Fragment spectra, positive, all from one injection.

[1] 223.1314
++++ [over 50%]: 223.131 [C13H19O3+ precursor],165.090 [C10H13O2+ (loss of C3H6O)]. +++ [15 to 50%]: 177.126 [C12H17O+ (loss of CH2O2)],163.110 [C11H15O+ (loss of C2H4O2)],139.111 [C9H15O+ (loss of C4H4O2)],137.095 [C9H13O+ (loss of C4H6O2)],123.079 [C8H11O+]. ++ [4 to 15%]: 205.121 [C13H17O2+ (loss of H2O)],181.121 [C11H17O2+ (loss of C2H2O)],159.115 [C12H15+ (loss of CH2O2 + H2O)],147.079 [C10H11O+ (loss of C3H8O2)],145.100 [C11H13+ (loss of C2H6O3)],121.100 [C9H13+].
Ion formula C13H19O3+; adduct and structure open. Confidence 1.00. Observed at 6.1 min.

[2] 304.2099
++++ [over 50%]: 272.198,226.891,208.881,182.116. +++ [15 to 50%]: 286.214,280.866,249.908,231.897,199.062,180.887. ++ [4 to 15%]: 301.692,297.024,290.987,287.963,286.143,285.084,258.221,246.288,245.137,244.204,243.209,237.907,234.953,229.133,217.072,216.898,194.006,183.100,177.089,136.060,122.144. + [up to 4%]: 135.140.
Unknown. Observed at 6.2 min.

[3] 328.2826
++++ [over 50%]: 214.178 [C12H24NO2+]. +++ [15 to 50%]: 182.152 [C11H20NO+]. ++ [4 to 15%]: 328.281 [C19H38NO3+ precursor],287.123,242.209 [C14H28NO2+ (loss of C5H10O)]. + [up to 4%]: 210.183.
Ion formula C19H38NO3+; adduct and structure open. Confidence 0.97. Observed at 7.5 min.

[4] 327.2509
++++ [over 50%]: 327.249 [C19H35O4+ precursor],235.203 [C16H27O+ (loss of C3H8O3)],217.193 [C16H25+]. +++ [15 to 50%]: 309.241,291.193,273.182,271.225 [C16H31O3+ (loss of C3H4O)],175.147 [C13H19+],161.131 [C12H17+],151.147 [C11H19+],147.116 [C11H15+],137.131 [C10H17+],137.095 [C9H13O+],135.116 [C10H15+],135.079 [C9H11O+],133.100 [C10H13+],125.095 [C8H13O+],123.116 [C9H15+],123.079 [C8H11O+],121.100 [C9H13+]. ++ [4 to 15%]: 309.203,303.920,263.198 [C17H27O2+ (loss of C2H8O2)],253.214 [C16H29O2+ (loss of C3H6O2)],245.186,225.221,207.209 [C15H27+],189.162,165.126 [C11H17O+],163.110 [C11H15O+],153.089 [C9H13O2+],151.110 [C10H15O+],149.131 [C11H17+],149.095 [C10H13O+],145.100 [C11H13+],127.111 [C8H15O+].
Ion formula C19H35O4+; adduct and structure open. Confidence 0.99. Observed at 7.6 min.

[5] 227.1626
++++ [over 50%]: 191.141 [C13H19O+ (loss of 2 H2O)],149.131 [C11H17+ (loss of C2H6O3)],133.100 [C10H13+ (loss of C3H10O3)]. +++ [15 to 50%]: 209.152 [C13H21O2+ (loss of H2O)],173.131 [C13H17+ (loss of 3 H2O)],151.110 [C10H15O+ (loss of C3H8O2)],147.116 [C11H15+ (loss of C2H8O3)],121.100 [C9H13+]. ++ [4 to 15%]: 167.142 [C11H19O+ (loss of C2H4O2)],158.108,145.100 [C11H13+ (loss of C2H10O3)],135.079,131.084 [C10H11+ (loss of C3H12O3)],127.111 [C8H15O+]. + [up to 4%]: 163.147,139.111.
Ion formula C13H23O3+; adduct and structure open. Confidence 1.00. Observed at 5.8 min.

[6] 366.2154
++++ [over 50%]: 366.214 [C22H28N3O2+ precursor],212.116 [C13H14N3+]. +++ [15 to 50%]: 348.204 [C22H26N3O+ (loss of H2O)]. ++ [4 to 15%]: 134.059 [C8H8NO+]. + [up to 4%]: 250.132 [C16H16N3+],230.152.
Ion C22H28N3O2+, likely [M+H]+ of C22H27N3O2; structure open. Likely class: Benzene and substituted derivatives. Confidence 0.86. Observed at 7.2 min.

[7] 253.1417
++++ [over 50%]: 253.140 [C14H21O4+ precursor],123.043 [C7H7O2+]. +++ [15 to 50%]: 235.131 [C14H19O3+ (loss of H2O)],207.136 [C13H19O2+ (loss of CH2O2)],189.126 [C13H17O+ (loss of CH2O2 + H2O)],161.131 [C12H17+ (loss of C2H4O4)],151.074 [C9H11O2+],148.034,147.079 [C10H11O+]. ++ [4 to 15%]: 235.167,235.095,217.120 [C14H17O2+ (loss of 2 H2O)],199.109 [C14H15O+ (loss of 3 H2O)],179.105 [C11H15O2+ (loss of C3H6O2)],177.090 [C11H13O2+ (loss of C3H8O2)],175.110 [C12H15O+ (loss of C2H6O3)],175.074 [C11H11O2+ (loss of C3H10O2)],171.115 [C13H15+ (loss of CH6O4)],165.090 [C10H13O2+ (loss of C4H8O2)],161.095 [C11H13O+ (loss of C3H8O3)],149.095 [C10H13O+],148.052,148.046,148.040,148.028,148.021,147.115 [C11H15+],137.094 [C9H13O+],137.058 [C8H9O2+],135.079 [C9H11O+],133.100 [C10H13+],133.064 [C9H9O+],131.084 [C10H11+],125.059 [C7H9O2+],121.100 [C9H13+],121.064 [C8H9O+].
Ion formula C14H21O4+; adduct and structure open. Possibly formed in the source. Confidence 1.00. Observed at 5.9 min.

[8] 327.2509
++++ [over 50%]: 235.203 [C16H27O+ (loss of C3H8O3)],217.193 [C16H25+]. +++ [15 to 50%]: 309.240 [C19H33O3+ (loss of H2O)],291.193,161.131 [C12H17+],151.147 [C11H19+],147.115 [C11H15+],137.131 [C10H17+],135.116 [C10H15+],133.100 [C10H13+],123.116 [C9H15+],121.100 [C9H13+]. ++ [4 to 15%]: 296.067,295.224 [C18H31O3+ (loss of CH4O)],273.182,263.200,233.033,214.146,207.776,207.136,200.835,189.162,175.147 [C13H19+],174.990,165.126 [C11H17O+],165.090 [C10H13O2+],155.105 [C9H15O2+],149.131 [C11H17+],145.100 [C11H13+],143.840,133.064 [C9H9O+],131.084 [C10H11+],129.069 [C10H9+],127.111 [C8H15O+],125.095 [C8H13O+],123.079 [C8H11O+].
Ion formula C19H35O4+; adduct and structure open. Confidence 0.99. Observed at 7.1 min.

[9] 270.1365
++++ [over 50%]: 270.136 [C11H20N5OS+ precursor],214.074 [C7H12N5OS+ (loss of C4H8)],196.063 [C7H10N5S+ (loss of C4H10O)],168.087 [C6H10N5O+]. +++ [15 to 50%]: 252.126 [C11H18N5S+ (loss of H2O)],126.065 [C5H8N3O+]. ++ [4 to 15%]: 255.113,199.051,197.047 [C7H9N4OS+ (loss of C4H11N)],167.037 [C6H7N4S+],157.016 [C4H5N4OS+],154.042 [C6H8N3S+],152.055 [C5H6N5O+],150.076 [C6H8N5+]. + [up to 4%]: 224.149 [C10H18N5O+ (loss of CH2S)],132.021,129.047.
Ion C11H20N5OS+, likely [M+H]+ of C11H19N5OS; structure open. Likely class: Triazines. Confidence 0.99. Observed at 6.1 min.
Ranked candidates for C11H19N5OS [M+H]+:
- CS(=O)c1nc(NC2CC2)nc(NC(C)(C)C)n1, p=49%
- something else, p=51%

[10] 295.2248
++++ [over 50%]: 277.214 [C18H29O2+ (loss of H2O)]. +++ [15 to 50%]: 295.221 [C18H31O3+ precursor],259.203 [C18H27O+ (loss of 2 H2O)],165.126 [C11H17O+],151.110 [C10H15O+],147.116 [C11H15+],135.116 [C10H15+],133.100 [C10H13+],121.100 [C9H13+]. ++ [4 to 15%]: 277.177,263.125,259.167,249.219 [C17H29O+ (loss of CH2O2)],235.130,221.152 [C14H21O2+ (loss of C4H10O)],217.121,193.121 [C12H17O2+],189.125,189.110,179.142 [C12H19O+],175.147 [C13H19+],171.115,163.110 [C11H15O+],161.131 [C12H17+],159.115 [C12H15+],149.131 [C11H17+],149.095 [C10H13O+],145.100 [C11H13+],143.084 [C11H11+],139.110 [C9H15O+],137.095 [C9H13O+],135.079 [C9H11O+],131.084 [C10H11+],125.095 [C8H13O+],123.116 [C9H15+],123.079 [C8H11O+].
Ion formula C18H31O3+; adduct and structure open. Confidence 1.00. Observed at 6.5 min.

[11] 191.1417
++++ [over 50%]: 191.141 [C13H19O+ precursor],173.131 [C13H17+ (loss of H2O)]. +++ [15 to 50%]: 149.131 [C11H17+ (loss of C2H2O)],147.116 [C11H15+ (loss of C2H4O)],135.079 [C9H11O+ (loss of C4H8)],133.100 [C10H13+ (loss of C3H6O)],131.084 [C10H11+ (loss of C3H8O)],121.100 [C9H13+ (loss of C4H6O)]. ++ [4 to 15%]: 176.118,167.976,158.108 [C12H14+•],149.095 [C10H13O+ (loss of C3H6)],145.100 [C11H13+ (loss of C2H6O)],143.084 [C11H11+ (loss of C2H8O)],139.981. + [up to 4%]: 173.095,163.147,163.110,148.038,148.031,144.092,129.069,123.079 [C8H11O+ (loss of C5H8)],121.064.
Ion formula C13H19O+; adduct and structure open. Confidence 1.00. Co-elutes with scan 5, which gives this ion as a fragment: possibly formed in the source. Observed at 5.8 min.

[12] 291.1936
++++ [over 50%]: 273.182 [C18H25O2+ (loss of H2O)]. +++ [15 to 50%]: 291.193 [C18H27O3+ precursor],250.176,245.188 [C17H25O+ (loss of CH2O2)],161.095 [C11H13O+],147.079 [C10H11O+],133.100 [C10H13+]. ++ [4 to 15%]: 259.130,255.172 [C18H23O+ (loss of 2 H2O)],239.102,230.098,227.177 [C17H23+ (loss of CH2O2 + H2O)],189.125 [C13H17O+],185.131 [C14H17+],175.110 [C12H15O+],173.131 [C13H17+],173.095 [C12H13O+],171.115 [C13H15+],163.110 [C11H15O+],161.058 [C10H9O2+],159.115 [C12H15+],157.099 [C12H13+],149.095 [C10H13O+],147.115 [C11H15+],145.100 [C11H13+],143.084 [C11H11+],137.095 [C9H13O+],135.079 [C9H11O+],133.063 [C9H9O+],131.084 [C10H11+],129.068 [C10H9+],123.079 [C8H11O+],121.100 [C9H13+],121.064 [C8H9O+]. + [up to 4%]: 263.198,159.079.
Ion formula C18H27O3+; adduct and structure open. Confidence 1.00. Possibly an in-source product of scan 8. Observed at 7.1 min.

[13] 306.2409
++++ [over 50%]: 306.240 [C19H32NO2+ precursor]. ++ [4 to 15%]: 274.214 [C18H28NO+ (loss of CH4O)],260.199 [C17H26NO+ (loss of C2H6O)]. + [up to 4%]: 288.230 [C19H30NO+ (loss of H2O)],246.219 [C17H28N+ (loss of C2H4O2)],242.188 [C17H24N+ (loss of C2H8O2)],163.134,120.080 [C8H10N+].
Ion formula C19H32NO2+; adduct and structure open. Confidence 1.00. Observed at 6.7 min.

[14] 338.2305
++++ [over 50%]: 320.219 [C19H30NO3+ (loss of H2O)]. ++ [4 to 15%]: 338.229 [C19H32NO4+ precursor],306.203 [C18H28NO3+ (loss of CH4O)],288.193 [C18H26NO2+ (loss of CH6O2)]. + [up to 4%]: 274.177,206.115.
Ion C19H32NO4+, likely [M+H]+ of C19H31NO4; structure open. Confidence 0.97. Observed at 6.0 min.
Ranked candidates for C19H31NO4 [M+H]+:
- CCCCCC(O)C=Cc1ocnc1CCCCCCC(=O)OC, p=48%
- COC1CCC2CC3N(C)CCC4(C(C)C(=O)CCC34O)C2C1O, p=3%
- something else, p=49%

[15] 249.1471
++++ [over 50%]: 249.145 [C15H21O3+ precursor]. +++ [15 to 50%]: 231.136 [C15H19O2+ (loss of H2O)],213.126 [C15H17O+ (loss of 2 H2O)],203.141 [C14H19O+ (loss of CH2O2)],203.105 [C13H15O2+ (loss of C2H6O)],189.126 [C13H17O+ (loss of C2H4O2)],137.095 [C9H13O+]. ++ [4 to 15%]: 189.090 [C12H13O2+ (loss of C3H8O)],185.131 [C14H17+ (loss of CH2O2 + H2O)],175.147 [C13H19+ (loss of C2H2O3)],175.111 [C12H15O+ (loss of C3H6O2)],175.074 [C11H11O2+ (loss of C4H10O)],171.115 [C13H15+ (loss of C2H6O3)],167.011,161.131 [C12H17+ (loss of C3H4O3)],161.095 [C11H13O+ (loss of C4H8O2)],159.115 [C12H15+ (loss of C3H6O3)],157.100 [C12H13+ (loss of C3H8O3)],152.118,149.095 [C10H13O+],147.115 [C11H15+],145.100 [C11H13+],143.996,143.105 [C8H15O2+],143.084 [C11H11+],139.110 [C9H15O+],135.115 [C10H15+],135.079 [C9H11O+],133.100 [C10H13+],133.064 [C9H9O+],125.985,123.079 [C8H11O+],121.100 [C9H13+]. + [up to 4%]: 189.162,147.079 [C10H11O+],131.084 [C10H11+].
Ion formula C15H21O3+; adduct and structure open. Confidence 1.00. Observed at 6.1 min.

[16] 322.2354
++++ [over 50%]: 322.235 [C19H32NO3+ precursor],304.224 [C19H30NO2+ (loss of H2O)]. +++ [15 to 50%]: 290.209 [C18H28NO2+ (loss of CH4O)],195.090. ++ [4 to 15%]: 272.198 [C18H26NO+ (loss of CH6O2)],225.019. + [up to 4%]: 243.029.
Ion C19H32NO3+, likely [M+H]+ of C19H31NO3; structure open. Confidence 0.92. Observed at 6.6 min.
Ranked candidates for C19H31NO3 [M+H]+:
- Penicolinate D, COC(=O)c1ccc(CCCCCCCCCCC(C)O)cn1, p=9%
- CCCCCCCCC1CCC(O)c2[nH]c(C)c(OC)c(=O)c21, p=3%
- something else, p=88%

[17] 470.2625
++++ [over 50%]: 470.261 [C26H36N3O5+ precursor]. +++ [15 to 50%]: 453.235 [C26H33N2O5+ (loss of NH3)],408.214 [C25H30NO4+ (loss of CH6N2O)],317.147 [C17H21N2O4+],285.121 [C16H17N2O3+],257.126 [C15H17N2O2+]. ++ [4 to 15%]: 425.240 [C25H33N2O4+ (loss of CH3NO)],421.209 [C25H29N2O4+ (loss of CH7NO)],393.214 [C24H29N2O3+ (loss of C2H7NO2)],148.035. + [up to 4%]: 452.334,436.208,425.308,404.184,380.218,376.188 [C24H26NO3+ (loss of C2H10N2O2)],348.193 [C23H26NO2+],317.125,229.131,175.131 [C9H19O3+],148.048,148.041,148.028,148.021.
Ion formula C26H36N3O5+; adduct and structure open. Confidence 0.92. Observed at 6.2 min.

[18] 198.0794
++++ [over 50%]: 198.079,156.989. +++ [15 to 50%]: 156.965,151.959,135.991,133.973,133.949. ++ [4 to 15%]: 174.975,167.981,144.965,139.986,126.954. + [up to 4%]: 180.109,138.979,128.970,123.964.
No annotation. Observed at 6.7 min.

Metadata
Listed for the study as a whole: Synechococcus, environmental samples
Acquired on: Orbitrap Fusion
Preparation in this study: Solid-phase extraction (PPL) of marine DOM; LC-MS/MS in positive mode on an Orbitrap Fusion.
Method: positive mode MS2, Orbitrap Fusion
Material: algal extract
Data set: DOM Interlab-LCMS 2021 - lab20
